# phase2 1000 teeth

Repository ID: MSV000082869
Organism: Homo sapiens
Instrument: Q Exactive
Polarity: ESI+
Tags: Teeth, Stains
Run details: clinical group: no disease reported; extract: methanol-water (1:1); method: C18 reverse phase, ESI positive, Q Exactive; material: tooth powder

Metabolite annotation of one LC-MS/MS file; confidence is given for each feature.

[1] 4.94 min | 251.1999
above 50% of base peak: m/z 99.0802 [C6H11O+] 135.1165 [C10H15+] 251.2000 [C16H27O2+ (precursor)]
5-20%: m/z 79.0542 [C6H7+] 81.0699 [C6H9+] 83.0855 [C6H11+] 93.0697 [C7H9+] 95.0853 [C7H11+] 107.0853 [C8H11+] 109.1010 [C8H13+] 117.0907 [C6H13O2+] 119.0852 [C9H11+] 121.1009 133.1009 [C10H13+] 137.0958 [C9H13O+] 153.1271 [C10H17O+] 215.1789 [C16H23+] 233.1896 [C16H25O+]
Annotation: The ion is C16H27O2+.

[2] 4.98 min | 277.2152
above 50% of base peak: m/z 277.2150 [C18H29O2+ (precursor)]
20-50%: m/z 79.0543 [C6H7+] 81.0699 [C6H9+] 93.0698 [C7H9+] 95.0854 [C7H11+] 107.0853 [C8H11+] 119.0853 [C9H11+] 121.1009 133.1009 [C10H13+] 135.1165 [C10H15+] 221.1170 259.2050 [C18H27O+]
5-20%: m/z 105.0698 [C8H9+] 109.1011 [C8H13+] 147.1166 [C11H15+] 149.1323 [C11H17+] 161.1322 [C12H17+] 249.2206 [C17H29O+]
Annotation: The ion is C18H29O2+.

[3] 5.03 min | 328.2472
above 50% of base peak: m/z 311.2210 [C18H31O4+]
20-50%: m/z 81.0699 [C6H9+] 95.0853 [C7H11+] 125.0959 [C8H13O+] 247.2053 [C17H27O+] 265.2156 [C17H29O2+] 275.2000 [C18H27O2+] 293.2106 [C18H29O3+]
5-20%: m/z 97.1010 [C7H13+] 105.0696 [C8H9+] 107.0853 [C8H11+] 109.1011 [C8H13+] 121.1009 135.1165 [C10H15+] 149.1323 [C11H17+] 173.1323 [C13H17+] 219.2105 [C16H27+] 241.1947
Annotation: Likely formula C18H30O4 ([M+NH4]+, ion C18H34NO4+).
